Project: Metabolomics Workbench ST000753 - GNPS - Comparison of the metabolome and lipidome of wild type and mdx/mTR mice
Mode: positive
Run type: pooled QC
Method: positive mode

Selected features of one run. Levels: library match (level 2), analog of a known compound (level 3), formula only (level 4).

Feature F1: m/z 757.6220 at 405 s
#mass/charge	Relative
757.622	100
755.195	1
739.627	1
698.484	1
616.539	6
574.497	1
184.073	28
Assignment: SM 38:2;O2, C43H85N2O6P, [M+H]+; sphingomyelin by its class-specific fragments.
Fragment ions: 184.073 C5H15NO4P+; 757.622 C43H86N2O6P+ precursor

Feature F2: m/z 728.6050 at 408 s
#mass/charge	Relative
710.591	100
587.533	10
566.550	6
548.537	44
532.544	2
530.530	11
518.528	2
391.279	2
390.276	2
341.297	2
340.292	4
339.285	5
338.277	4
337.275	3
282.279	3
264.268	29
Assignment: C42H82NO8+; most likely C42H81NO8 as [M+H]+. No structure assigned. Estimated probability 0.99.
Fragment ions: 264.268 C18H34N+; 530.530 C36H68NO+; 548.537 C36H70NO2+; 566.550 C36H72NO3+; 710.591 C42H80NO7+ loss of H2O

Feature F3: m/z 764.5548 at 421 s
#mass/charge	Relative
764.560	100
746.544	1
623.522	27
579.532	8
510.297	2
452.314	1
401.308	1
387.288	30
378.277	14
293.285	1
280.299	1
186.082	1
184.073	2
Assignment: The ion is C44H79NO7P+. Estimated probability 1.00.
Fragment ions: 184.073 C5H15NO4P+; 387.288 C25H39O3+; 510.297 C27H45NO6P+; 579.532 C37H71O4+; 764.560 C44H79NO7P+ precursor

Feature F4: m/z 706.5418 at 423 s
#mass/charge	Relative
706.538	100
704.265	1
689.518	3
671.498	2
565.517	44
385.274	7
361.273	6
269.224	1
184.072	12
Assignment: The ion is C38H77NO8P+. Estimated probability 0.98.
Fragment ions: 184.072 C5H15NO4P+; 361.273 C23H37O3+; 385.274 C25H37O3+; 565.517 C36H69O4+; 671.498 C38H72O7P+ loss of H2O + NH3; 706.538 C38H77NO8P+ precursor

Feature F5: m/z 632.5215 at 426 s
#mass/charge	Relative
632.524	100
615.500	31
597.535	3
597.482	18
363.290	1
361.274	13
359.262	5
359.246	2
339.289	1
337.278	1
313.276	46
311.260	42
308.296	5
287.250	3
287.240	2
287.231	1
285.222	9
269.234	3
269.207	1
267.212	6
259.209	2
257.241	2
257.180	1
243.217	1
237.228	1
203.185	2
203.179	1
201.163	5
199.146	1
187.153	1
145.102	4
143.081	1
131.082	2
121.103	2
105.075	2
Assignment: The ion is C39H70NO5+. Likely class: Glycerolipids. Estimated probability 0.99.
Fragment ions: 201.163 C15H21+; 267.212 C20H27+; 285.222 C20H29O+; 308.296 C20H38NO+; 311.260 C19H35O3+; 313.276 C22H35N+•; 361.274 C23H37O3+; 615.500 C39H67O5+ loss of NH3; 632.524 C39H70NO5+ precursor

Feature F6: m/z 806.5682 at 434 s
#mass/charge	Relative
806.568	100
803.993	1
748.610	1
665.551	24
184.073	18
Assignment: The ion is C46H81NO8P+. Estimated probability 0.98.
Fragment ions: 184.073 C5H15NO4P+; 665.551 C44H73O4+; 806.568 C46H81NO8P+ precursor

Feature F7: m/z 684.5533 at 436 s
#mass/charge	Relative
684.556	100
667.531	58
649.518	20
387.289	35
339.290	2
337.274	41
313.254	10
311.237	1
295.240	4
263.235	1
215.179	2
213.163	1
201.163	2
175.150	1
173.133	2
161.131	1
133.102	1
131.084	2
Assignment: Level 3: DG 18:2_22:5 | C43H70O5 | [M+NH4]+.
Fragment ions: 313.254 C22H33O+; 337.274 C21H37O3+; 387.289 C25H39O3+; 649.518 C43H69O4+ loss of H2O + NH3; 667.531 C43H71O5+ loss of NH3; 684.556 C43H74NO5+ precursor

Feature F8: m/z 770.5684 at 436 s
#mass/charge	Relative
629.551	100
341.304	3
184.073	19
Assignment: The ion is C43H81NO8P+. Likely class: Glycerophospholipids. Estimated probability 1.00.
Fragment ions: 184.073 C5H15NO4P+; 629.551 C41H73O4+

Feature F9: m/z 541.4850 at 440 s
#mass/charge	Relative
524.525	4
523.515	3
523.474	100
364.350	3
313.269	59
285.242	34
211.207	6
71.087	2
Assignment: C33H65O5+; most likely C33H64O5 as [M+H]+. No structure assigned. Estimated probability 1.00.
Fragment ions: 211.207 C14H27O+; 285.242 C17H33O3+; 523.474 C33H63O4+ loss of H2O

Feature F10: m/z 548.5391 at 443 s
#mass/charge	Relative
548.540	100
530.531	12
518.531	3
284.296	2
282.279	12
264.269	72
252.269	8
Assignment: The ion is C36H70NO2+. Likely class: Sphingolipids. Estimated probability 1.00.
Fragment ions: 252.269 C17H34N+; 264.269 C18H34N+; 282.279 C18H36NO+; 518.531 C35H68NO+ loss of CH2O; 530.531 C36H68NO+ loss of H2O; 548.540 C36H70NO2+ precursor

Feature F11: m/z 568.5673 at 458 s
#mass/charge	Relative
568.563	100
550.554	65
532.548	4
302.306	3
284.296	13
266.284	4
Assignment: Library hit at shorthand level: Cer 36:0;O2 | C36H73NO3 | [M+H]+. Sum composition; the individual chains are not resolved.
Fragment ions: 266.284 C18H36N+; 284.296 C18H38NO+; 302.306 C18H40NO2+; 532.548 C36H70NO+ loss of 2 H2O; 550.554 C36H72NO2+ loss of H2O; 568.563 C36H74NO3+ precursor

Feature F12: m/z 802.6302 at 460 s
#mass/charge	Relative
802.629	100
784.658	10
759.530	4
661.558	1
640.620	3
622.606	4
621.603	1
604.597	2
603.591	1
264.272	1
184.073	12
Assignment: Lipid: PC 37:1 (C45H88NO8P, [M+H]+).
Fragment ions: 184.073 C5H15NO4P+; 640.620 C40H82NO4+; 802.629 C45H89NO8P+ precursor

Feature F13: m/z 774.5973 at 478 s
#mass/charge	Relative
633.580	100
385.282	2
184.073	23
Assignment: The ion is C43H85NO8P+. Estimated probability 0.90.
Fragment ions: 184.073 C5H15NO4P+; 633.580 C41H77O4+

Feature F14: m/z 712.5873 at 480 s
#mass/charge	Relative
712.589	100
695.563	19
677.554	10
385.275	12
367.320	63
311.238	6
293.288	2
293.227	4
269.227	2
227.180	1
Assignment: DG 20:1_22:6, C45H74O5, [M+NH4]+; diacylglycerol by its class-specific fragments.
Fragment ions: 293.227 C22H29+; 311.238 C22H31O+; 367.320 C23H43O3+; 385.275 C25H37O3+; 677.554 C45H73O4+ loss of H2O + NH3; 695.563 C45H75O5+ loss of NH3; 712.589 C45H78NO5+ precursor

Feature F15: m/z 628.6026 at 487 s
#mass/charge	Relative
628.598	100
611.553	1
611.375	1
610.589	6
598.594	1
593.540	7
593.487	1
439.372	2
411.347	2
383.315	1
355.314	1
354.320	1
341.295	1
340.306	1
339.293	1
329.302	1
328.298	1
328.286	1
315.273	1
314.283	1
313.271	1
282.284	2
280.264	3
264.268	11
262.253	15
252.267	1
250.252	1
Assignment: The ion is C42H78NO2+. Estimated probability 0.99.
Fragment ions: 250.252 C17H32N+; 252.267 C17H34N+; 262.253 C18H32N+; 264.268 C18H34N+; 280.264 C18H34NO+; 314.283 C22H36N+; 328.298 C23H38N+; 598.594 C41H76NO+ loss of CH2O; 610.589 C42H76NO+ loss of H2O; 628.598 C42H78NO2+ precursor

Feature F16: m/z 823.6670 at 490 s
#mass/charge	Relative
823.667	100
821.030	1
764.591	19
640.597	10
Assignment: C46H93N2NaO6P+; most likely C46H93N2O6P as [M+Na]+. No structure assigned. Estimated probability 0.99.
Fragment ions: 764.591 C43H84NNaO6P+ loss of C3H9N; 823.667 C46H93N2NaO6P+ precursor

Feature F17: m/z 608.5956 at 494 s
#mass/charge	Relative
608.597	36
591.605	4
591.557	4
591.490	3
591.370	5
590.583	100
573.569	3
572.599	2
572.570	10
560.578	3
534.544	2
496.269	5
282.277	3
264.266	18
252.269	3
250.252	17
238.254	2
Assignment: C39H78NO3+; most likely C39H77NO3 as [M+H]+. No structure assigned. Estimated probability 0.98.
Fragment ions: 250.252 C17H32N+; 590.583 C39H76NO2+ loss of H2O; 608.597 C39H78NO3+ precursor

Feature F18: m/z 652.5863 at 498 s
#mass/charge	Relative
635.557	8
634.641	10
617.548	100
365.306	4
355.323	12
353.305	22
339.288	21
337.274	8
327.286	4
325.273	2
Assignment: diacylglycerol; DG 37:2; C40H74O5; [M+NH4]+. Only the total of carbons and double bonds is known.
Fragment ions: 337.274 C21H37O3+; 339.288 C21H39O3+; 353.305 C22H41O3+; 355.323 C25H41N+•; 365.306 C23H41O3+; 617.548 C40H73O4+ loss of H2O + NH3; 635.557 C40H75O5+ loss of NH3
